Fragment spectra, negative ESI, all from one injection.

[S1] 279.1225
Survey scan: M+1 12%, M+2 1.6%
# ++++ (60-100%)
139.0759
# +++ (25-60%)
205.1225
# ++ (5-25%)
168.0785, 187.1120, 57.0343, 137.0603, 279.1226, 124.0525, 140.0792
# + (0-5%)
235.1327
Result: C15H19O5-; most likely C15H20O5 as [M-H]-. No structure assigned. Estimated probability 1.00. Elutes at 178 s. Collision energy 30.
Candidates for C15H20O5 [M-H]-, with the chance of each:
Phaseic acid, CC(C=CC1(O)C2(C)COC1(C)CC(=O)C2)=CC(=O)O (27%)
CC(C=CC12OCC1(O)CC(=O)CC2(C)C)=CC(=O)O (4%)
other (69%)
Peak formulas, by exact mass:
57.0343: C3H5O-
137.0603: C8H9O2-
139.0759: C8H11O2-
168.0785: C9H12O3-•
187.1120: C13H15O- (C2H4O4 lost)
205.1225: C13H17O2- (C2H2O3 lost)
235.1327: C14H19O3- (CO2 lost)
279.1226: C15H19O5- (precursor)

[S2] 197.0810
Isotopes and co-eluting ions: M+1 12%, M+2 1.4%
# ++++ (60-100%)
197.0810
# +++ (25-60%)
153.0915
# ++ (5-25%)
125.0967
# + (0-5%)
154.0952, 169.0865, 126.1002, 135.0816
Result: Ion formula probably C10H13O4-. Estimated probability 0.66. Elutes at 179 s. Collision energy 30.
Peak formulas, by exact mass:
125.0967: C8H13O- (C2O3 lost)
153.0915: C9H13O2- (CO2 lost)
197.0810: C10H13O4- (precursor)

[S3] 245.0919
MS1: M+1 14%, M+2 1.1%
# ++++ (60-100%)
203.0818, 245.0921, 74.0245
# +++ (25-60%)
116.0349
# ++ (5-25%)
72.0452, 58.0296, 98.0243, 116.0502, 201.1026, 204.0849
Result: [M-H]-, C13H14N2O3, CC(=O)NC(Cc1c[nH]c2ccccc12)C(=O)O, N-Acetyltryptophan [level 2]. Elutes at 180 s. Collision energy 30.
Peak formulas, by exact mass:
58.0296: C2H4NO-
72.0452: C3H6NO-
74.0245: C2H4NO2- glycinate
98.0243: C4H4NO2-
116.0349: C4H6NO3- (piece *C(NC(C)=O)C(=O)O)
116.0502: C8H6N- (piece *c1c[nH]c2ccccc12)
201.1026: C12H13N2O- (CO2 lost)
203.0818: C11H11N2O2- (C2H2O lost)
245.0921: C13H13N2O3- (precursor)

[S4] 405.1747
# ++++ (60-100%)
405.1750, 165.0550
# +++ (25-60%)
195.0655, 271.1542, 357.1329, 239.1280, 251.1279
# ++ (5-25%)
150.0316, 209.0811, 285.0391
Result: C18H29O10-; most likely C18H30O10 as [M-H]-. No structure assigned. Estimated probability 0.96. Elutes at 180 s. Collision energy 30.
Peak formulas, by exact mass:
150.0316: C8H6O3-•
165.0550: C9H9O3-
195.0655: C10H11O4-
209.0811: C11H13O4-
239.1280: C13H19O4-
251.1279: C14H19O4-
271.1542: C14H23O5-
405.1750: C18H29O10- (precursor)

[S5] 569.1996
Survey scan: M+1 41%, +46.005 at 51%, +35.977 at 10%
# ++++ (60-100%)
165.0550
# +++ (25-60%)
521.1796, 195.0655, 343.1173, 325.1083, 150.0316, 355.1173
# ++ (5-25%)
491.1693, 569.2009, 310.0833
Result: C30H33O11-; most likely C30H34O11 as [M-H]-. No structure assigned. Estimated probability 0.98. Elutes at 181 s. Collision energy 30.
Peak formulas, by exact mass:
150.0316: C8H6O3-•
165.0550: C9H9O3-
195.0655: C10H11O4-
310.0833: C18H14O5-•
343.1173: C19H19O6-
355.1173: C20H19O6-
491.1693: C28H27O8- (C2H6O3 lost)
521.1796: C29H29O9- (CH4O2 lost)
569.2009: C30H33O11- (precursor)

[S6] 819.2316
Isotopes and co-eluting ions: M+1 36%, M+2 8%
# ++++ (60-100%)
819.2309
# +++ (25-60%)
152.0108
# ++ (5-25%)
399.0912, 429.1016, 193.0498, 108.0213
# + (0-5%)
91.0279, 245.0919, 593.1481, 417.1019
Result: C38H43O20-; most likely C38H44O20 as [M-H]-. No structure assigned. Estimated probability 0.94. Elutes at 181 s. Collision energy 30.
Candidates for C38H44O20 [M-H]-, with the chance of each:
COc1cc(C(O)C(CO)Oc2ccc(C=CC(=O)OCC3(O)COC(OC4C(Oc5ccc(O)c(C(=O)O)c5)OC(CO)C(O)C4O)C3O)cc2OC)ccc1O (in silico) (8%)
COc1cc(C=CC(=O)OCC2(O)COC(OC3C(Oc4ccc(O)c(C(=O)O)c4)OCC(O)C3O)C2O)ccc1OC(CO)C(O)c1cc(OC)c(O)c(OC)c1 (in silico) (4%)
other (88%)
Peak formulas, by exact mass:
108.0213: C6H4O2-•
152.0108: C7H4O4-•
193.0498: C10H9O4-
399.0912: C17H19O11-
417.1019: C17H21O12-
429.1016: C18H21O12-
593.1481: C27H29O15-
819.2309: C38H43O20- (precursor)

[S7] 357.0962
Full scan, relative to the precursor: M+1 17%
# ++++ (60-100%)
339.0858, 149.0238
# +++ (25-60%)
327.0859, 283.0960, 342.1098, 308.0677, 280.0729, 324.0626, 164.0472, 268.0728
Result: Unknown. Elutes at 181 s. Collision energy 30.

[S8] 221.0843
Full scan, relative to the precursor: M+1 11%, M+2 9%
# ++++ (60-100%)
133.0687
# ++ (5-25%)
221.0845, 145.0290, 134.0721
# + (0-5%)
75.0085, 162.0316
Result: C9H17O4S-; most likely C9H18O4S as [M-H]-. No structure assigned. Estimated probability 0.98. Elutes at 181 s. Collision energy 30.
Peak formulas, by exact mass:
133.0687: C6H13OS- (C3H4O3 lost)
221.0845: C9H17O4S- (precursor)

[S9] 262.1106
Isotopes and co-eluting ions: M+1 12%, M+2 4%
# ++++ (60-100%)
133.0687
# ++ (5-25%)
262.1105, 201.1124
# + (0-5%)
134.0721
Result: The ion is C11H20NO4S-. Estimated probability 0.99. Elutes at 182 s. Collision energy 30.
Peak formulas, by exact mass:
133.0687: C6H13OS-
201.1124: C10H17O4- (CH3NS lost)
262.1105: C11H20NO4S- (precursor)

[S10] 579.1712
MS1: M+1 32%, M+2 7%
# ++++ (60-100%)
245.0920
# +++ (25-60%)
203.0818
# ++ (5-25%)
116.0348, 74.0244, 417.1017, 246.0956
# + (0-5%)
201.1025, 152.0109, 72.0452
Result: The ion is C28H27N4O10-. Estimated probability 0.95. Elutes at 182 s. Collision energy 30.
Candidates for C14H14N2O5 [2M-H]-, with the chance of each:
Malonyltryptophan, O=C(O)CC(=O)NC(Cc1c[nH]c2ccccc12)C(=O)O (30%)
other (70%)
Peak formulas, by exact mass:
74.0244: C2H4NO2-
116.0348: C4H6NO3-
203.0818: C11H11N2O2-
245.0920: C13H13N2O3-

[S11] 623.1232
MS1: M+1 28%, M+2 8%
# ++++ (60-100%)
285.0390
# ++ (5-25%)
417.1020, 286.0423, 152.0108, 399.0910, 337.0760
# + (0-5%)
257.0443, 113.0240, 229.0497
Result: C27H27O17-; most likely C27H28O17 as [M-H]-. No structure assigned. Estimated probability 0.98. Elutes at 182 s. Collision energy 30.
Peak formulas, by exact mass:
285.0390: C15H9O6-
337.0760: C12H17O11-
399.0910: C17H19O11-
417.1020: C17H21O12-

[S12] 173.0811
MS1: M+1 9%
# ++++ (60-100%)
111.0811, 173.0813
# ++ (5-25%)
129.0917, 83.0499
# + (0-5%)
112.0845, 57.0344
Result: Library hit: Suberic acid; C8H14O4; [M-H]-; O=C(O)CCCCCCC(=O)O. Lipid shorthand: FA 8:1;O2. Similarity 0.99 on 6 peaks. Elutes at 182 s. Collision energy 30.
Peak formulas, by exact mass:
57.0344: C3H5O-
83.0499: C5H7O- (C3H6O3 lost)
111.0811: C7H11O- (CH2O3 lost)
129.0917: C7H13O2- (CO2 lost)
173.0813: C8H13O4- (precursor)

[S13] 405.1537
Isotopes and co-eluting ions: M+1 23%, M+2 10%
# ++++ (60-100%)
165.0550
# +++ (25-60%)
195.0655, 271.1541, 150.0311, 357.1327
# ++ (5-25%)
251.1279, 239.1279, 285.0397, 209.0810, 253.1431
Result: C21H25O8-; most likely C21H26O8 as [M-H]-. No structure assigned. Estimated probability 0.99. Elutes at 182 s. Collision energy 30.
Candidates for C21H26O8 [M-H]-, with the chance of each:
COc1cc(C(O)C(CO)Oc2c(OC)cc(C=CCO)cc2OC)ccc1O (49%)
other (51%)
Peak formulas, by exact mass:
150.0311: C8H6O3-•
165.0550: C9H9O3-
195.0655: C10H11O4-
209.0810: C11H13O4-
239.1279: C13H19O4-
251.1279: C14H19O4-
253.1431: C14H21O4-
357.1327: C20H21O6- (CH4O2 lost)

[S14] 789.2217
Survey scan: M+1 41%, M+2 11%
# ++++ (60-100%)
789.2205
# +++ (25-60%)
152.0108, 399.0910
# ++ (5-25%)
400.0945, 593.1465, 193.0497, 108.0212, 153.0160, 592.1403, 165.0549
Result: C37H41O19-; most likely C37H42O19 as [M-H]-. No structure assigned. Estimated probability 0.98. Elutes at 183 s. Collision energy 30.
Candidates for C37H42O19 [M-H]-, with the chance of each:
COc1cc(C(O)C(CO)Oc2ccc(C=CC(=O)OCC3(O)COC(OC4C(Oc5ccc(O)c(C(=O)O)c5)OCC(O)C4O)C3O)cc2OC)ccc1O (47%)
COc1cc(C(O)C(CO)Oc2ccc(C=CC(=O)OCC3(O)COC(OC4C(Oc5ccc(C(=O)O)c(O)c5)OCC(O)C4O)C3O)cc2OC)ccc1O (4%)
other (49%)
Peak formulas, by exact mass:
108.0212: C6H4O2-•
152.0108: C7H4O4-•
165.0549: C9H9O3-
193.0497: C10H9O4-
399.0910: C17H19O11-
592.1403: C27H28O15-•
789.2205: C37H41O19- (precursor)

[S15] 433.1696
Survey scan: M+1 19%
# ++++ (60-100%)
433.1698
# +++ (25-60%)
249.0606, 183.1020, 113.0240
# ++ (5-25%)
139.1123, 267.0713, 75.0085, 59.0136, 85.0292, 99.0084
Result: The ion is C19H29O11-. Estimated probability 1.00. Elutes at 183 s. Collision energy 30.
Peak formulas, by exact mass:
59.0136: C2H3O2-
75.0085: C2H3O3-
85.0292: C4H5O2-
99.0084: C4H3O3-
113.0240: C5H5O3-
139.1123: C9H15O-
183.1020: C10H15O3-
249.0606: C9H13O8-
267.0713: C9H15O9-
433.1698: C19H29O11- (precursor)

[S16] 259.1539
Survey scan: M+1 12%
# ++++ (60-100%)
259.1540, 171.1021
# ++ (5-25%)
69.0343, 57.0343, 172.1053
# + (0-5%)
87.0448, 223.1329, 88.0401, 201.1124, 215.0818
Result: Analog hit: FA 18:2;O3 | [M-H]- | delta -68.0626 | -C5H8. That gives C13H24O5 ([M-H]-). Treat the relationship as a lead only. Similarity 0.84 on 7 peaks. Elutes at 183 s. Collision energy 30.
Peak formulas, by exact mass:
57.0343: C3H5O-
69.0343: C4H5O-
87.0448: C4H7O2-
171.1021: C9H15O3- (C4H8O2 lost)
201.1124: C10H17O4- (C3H6O lost)
223.1329: C13H19O3- (2 H2O lost)
259.1540: C13H23O5- (precursor)

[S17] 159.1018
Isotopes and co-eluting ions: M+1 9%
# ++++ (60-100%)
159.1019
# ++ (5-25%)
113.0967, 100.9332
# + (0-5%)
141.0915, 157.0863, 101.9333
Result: The ion is C8H15O3-. Estimated probability 1.00. Elutes at 183 s. Collision energy 30.
Peak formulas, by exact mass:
113.0967: C7H13O- (CH2O2 lost)
141.0915: C8H13O2- (H2O lost)
159.1019: C8H15O3- (precursor)

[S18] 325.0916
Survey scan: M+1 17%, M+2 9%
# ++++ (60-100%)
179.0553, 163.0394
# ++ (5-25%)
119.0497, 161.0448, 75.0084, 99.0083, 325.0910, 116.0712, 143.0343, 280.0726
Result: C15H17O8-; most likely C15H18O8 as [M-H]-. No structure assigned. Estimated probability 0.99. Elutes at 184 s. Collision energy 30.
Peak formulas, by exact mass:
75.0084: C2H3O3-
99.0083: C4H3O3-
119.0497: C8H7O-
143.0343: C6H7O4-
161.0448: C6H9O5-
163.0394: C9H7O3-
179.0553: C6H11O6-
325.0910: C15H17O8- (precursor)

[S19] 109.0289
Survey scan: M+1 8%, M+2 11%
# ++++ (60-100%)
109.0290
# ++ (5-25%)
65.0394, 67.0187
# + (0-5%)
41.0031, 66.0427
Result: The ion is C6H5O2-. Estimated probability 1.00. Elutes at 184 s. Collision energy 30.
Peak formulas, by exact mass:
41.0031: C2HO- (C4H4O lost)
65.0394: C5H5- (CO2 lost)
67.0187: C4H3O- (C2H2O lost)
109.0290: C6H5O2- (precursor)

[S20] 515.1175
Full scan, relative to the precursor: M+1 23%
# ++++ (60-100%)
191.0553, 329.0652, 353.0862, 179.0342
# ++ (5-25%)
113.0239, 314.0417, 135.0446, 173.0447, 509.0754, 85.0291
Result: Tentative: Isochlorogenic acid A (C25H24O12, [M-H]-), O=C(C=Cc1ccc(O)c(O)c1)OC1CC(O)(C(=O)O)CC(OC(=O)C=Cc2ccc(O)c(O)c2)C1O, or a close isomer. The spectrum does not separate it from Cynarin (O=C(C=Cc1ccc(O)c(O)c1)OC1CC(OC(=O)C=Cc2ccc(O)c(O)c2)(C(=O)O)CC(O)C1O). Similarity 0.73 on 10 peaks. Elutes at 184 s. Collision energy 30.
Peak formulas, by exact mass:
135.0446: C8H7O2-
173.0447: C7H9O5-
179.0342: C9H7O4-
191.0553: C7H11O6-
353.0862: C16H17O9-

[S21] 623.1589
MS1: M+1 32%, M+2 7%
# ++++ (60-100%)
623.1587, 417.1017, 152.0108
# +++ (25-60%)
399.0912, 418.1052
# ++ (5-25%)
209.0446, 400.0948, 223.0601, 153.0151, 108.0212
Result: C28H31O16-; most likely C28H32O16 as [M-H]-. No structure assigned. Estimated probability 0.99. Elutes at 185 s. Collision energy 30.
Candidates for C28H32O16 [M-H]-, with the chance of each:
COc1cc(C=CC(=O)OCC2(O)COC(OC3C(Oc4ccc(O)c(C(=O)O)c4)OCC(O)C3O)C2O)cc(OC)c1O (in silico) (14%)
other (86%)
Peak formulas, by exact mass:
108.0212: C6H4O2-•
152.0108: C7H4O4-•
209.0446: C10H9O5-
223.0601: C11H11O5-
399.0912: C17H19O11-
417.1017: C17H21O12-
623.1587: C28H31O16- (precursor)

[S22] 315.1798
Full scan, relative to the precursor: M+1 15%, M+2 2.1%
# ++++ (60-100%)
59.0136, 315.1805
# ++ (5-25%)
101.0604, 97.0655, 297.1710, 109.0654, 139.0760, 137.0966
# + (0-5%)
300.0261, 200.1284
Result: C16H27O6-; most likely C16H28O6 as [M-H]-. No structure assigned. Estimated probability 0.98. Elutes at 185 s. Collision energy 30.
Peak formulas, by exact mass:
59.0136: C2H3O2-
97.0655: C6H9O-
101.0604: C5H9O2-
109.0654: C7H9O-
137.0966: C9H13O-
139.0760: C8H11O2-
315.1805: C16H27O6- (precursor)

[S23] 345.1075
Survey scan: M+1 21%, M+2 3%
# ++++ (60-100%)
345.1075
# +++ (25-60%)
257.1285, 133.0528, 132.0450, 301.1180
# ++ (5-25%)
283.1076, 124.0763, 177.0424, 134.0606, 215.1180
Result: C17H17N2O6-; most likely C17H18N2O6 as [M-H]-. No structure assigned. Estimated probability 0.85. Elutes at 185 s. Collision energy 30.
Peak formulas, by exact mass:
124.0763: C7H10NO-
132.0450: C8H6NO-
133.0528: C8H7NO-•
134.0606: C8H8NO-
177.0424: C9H7NO3-•
215.1180: C13H15N2O-
257.1285: C15H17N2O2- (C2O4 lost)
283.1076: C16H15N2O3- (CH2O3 lost)
301.1180: C16H17N2O4- (CO2 lost)
345.1075: C17H17N2O6- (precursor)

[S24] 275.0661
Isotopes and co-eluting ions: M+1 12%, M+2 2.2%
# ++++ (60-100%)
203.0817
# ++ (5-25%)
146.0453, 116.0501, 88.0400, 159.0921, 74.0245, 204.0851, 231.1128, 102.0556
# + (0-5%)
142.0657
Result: C13H11N2O5-; most likely C13H12N2O5 as [M-H]-. No structure assigned. Estimated probability 0.98. Elutes at 185 s. Collision energy 30.
Candidates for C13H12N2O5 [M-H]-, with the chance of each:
O=C(O)C(=O)NC(Cc1c[nH]c2ccccc12)C(=O)O (in silico) (19%)
other (81%)
Peak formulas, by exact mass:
74.0245: C2H4NO2-
88.0400: C3H6NO2-
116.0501: C8H6N-
142.0657: C10H8N-
159.0921: C10H11N2-
203.0817: C11H11N2O2- (C2O3 lost)

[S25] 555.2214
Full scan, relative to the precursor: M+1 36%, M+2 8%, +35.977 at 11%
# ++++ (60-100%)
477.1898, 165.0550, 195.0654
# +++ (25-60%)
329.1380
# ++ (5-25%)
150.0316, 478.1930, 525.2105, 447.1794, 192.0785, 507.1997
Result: C30H35O10-; most likely C30H36O10 as [M-H]-. No structure assigned. Estimated probability 0.99. Elutes at 185 s. Collision energy 30.
Candidates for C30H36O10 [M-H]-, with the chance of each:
COc1cc(C(O)C(CO)Oc2ccc(CC3COC(c4ccc(O)c(OC)c4)C3CO)cc2OC)ccc1O (9%)
COc1cc(CC2COC(c3ccc(OC(CO)C(O)c4ccc(O)c(OC)c4)c(OC)c3)C2CO)ccc1O (7%)
other (84%)
Peak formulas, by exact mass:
150.0316: C8H6O3-•
165.0550: C9H9O3-
195.0654: C10H11O4-
329.1380: C19H21O5-
447.1794: C27H27O6-
477.1898: C28H29O7- (C2H6O3 lost)
507.1997: C29H31O8- (CH4O2 lost)
525.2105: C29H33O9- (CH2O lost)

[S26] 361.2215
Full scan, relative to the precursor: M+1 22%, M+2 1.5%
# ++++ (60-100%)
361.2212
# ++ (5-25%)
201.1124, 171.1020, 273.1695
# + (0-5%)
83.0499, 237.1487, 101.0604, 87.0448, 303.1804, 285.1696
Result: C18H33O7-; most likely C18H34O7 as [M-H]-. No structure assigned. Estimated probability 0.98. Elutes at 186 s. Collision energy 30.
Peak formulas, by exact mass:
83.0499: C5H7O-
87.0448: C4H7O2-
101.0604: C5H9O2-
171.1020: C9H15O3-
201.1124: C10H17O4-
273.1695: C14H25O5- (C4H8O2 lost)
285.1696: C15H25O5- (C3H8O2 lost)
303.1804: C15H27O6- (C3H6O lost)
361.2212: C18H33O7- (precursor)

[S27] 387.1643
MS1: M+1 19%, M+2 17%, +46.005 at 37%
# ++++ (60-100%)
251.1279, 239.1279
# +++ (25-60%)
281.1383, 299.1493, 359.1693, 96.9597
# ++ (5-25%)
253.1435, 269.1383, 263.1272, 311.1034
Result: Ion formula probably C18H27O9-. Estimated probability 0.76. Elutes at 186 s. Collision energy 30.
Peak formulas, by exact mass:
239.1279: C13H19O4-
251.1279: C14H19O4-
253.1435: C14H21O4-
263.1272: C15H19O4-
269.1383: C14H21O5-
281.1383: C15H21O5-
299.1493: C15H23O6- (C3H4O3 lost)
359.1693: C17H27O8- (CO lost)

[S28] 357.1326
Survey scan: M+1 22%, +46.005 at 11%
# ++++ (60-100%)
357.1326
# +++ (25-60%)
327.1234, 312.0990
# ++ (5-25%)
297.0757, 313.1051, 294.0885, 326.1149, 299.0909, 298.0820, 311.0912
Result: The ion is C20H21O6-. Estimated probability 1.00. Elutes at 186 s. Collision energy 30.
Peak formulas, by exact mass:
294.0885: C18H14O4-•
297.0757: C17H13O5- (C3H8O lost)
299.0909: C17H15O5- (C3H6O lost)
311.0912: C18H15O5- (C2H6O lost)
312.0990: C18H16O5-•
326.1149: C19H18O5-•
327.1234: C19H19O5- (CH2O lost)
357.1326: C20H21O6- (precursor)

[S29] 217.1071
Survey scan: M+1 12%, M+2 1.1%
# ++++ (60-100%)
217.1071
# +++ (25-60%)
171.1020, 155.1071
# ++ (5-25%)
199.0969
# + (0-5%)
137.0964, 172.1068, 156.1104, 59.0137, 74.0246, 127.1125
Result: The ion is C10H17O5-. Estimated probability 1.00. Elutes at 186 s. Collision energy 30.
Peak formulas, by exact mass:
137.0964: C9H13O- (CH4O4 lost)
155.1071: C9H15O2- (CH2O3 lost)
171.1020: C9H15O3- (CH2O2 lost)
199.0969: C10H15O4- (H2O lost)
217.1071: C10H17O5- (precursor)

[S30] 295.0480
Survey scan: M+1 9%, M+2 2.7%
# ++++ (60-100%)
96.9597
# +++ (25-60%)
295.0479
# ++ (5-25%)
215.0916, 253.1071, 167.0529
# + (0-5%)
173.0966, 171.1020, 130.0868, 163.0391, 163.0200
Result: C10H15O8S-; most likely C10H16O8S as [M-H]-. No structure assigned. Estimated probability 0.98. Elutes at 187 s. Collision energy 30.
Peak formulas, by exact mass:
96.9597: HO4S-
171.1020: C9H15O3-
215.0916: C10H15O5- (SO3 lost)
295.0479: C10H15O8S- (precursor)

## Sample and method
Organism: Medicago sativa (alfalfa silage)
MS platform: Thermo Orbitrap Exploris 120
Sample metadata: material: alfalfa silage; treatment: Lactiplantibacillus plantarum BX62 inoculation; method: negative mode; chromatography: Reversed phase; Phenomenex Kinetex HILIC (50 x 2.1 mm, 2.6 μm); factor: BX62 inoculation; sample source: BX62 Silage
Project: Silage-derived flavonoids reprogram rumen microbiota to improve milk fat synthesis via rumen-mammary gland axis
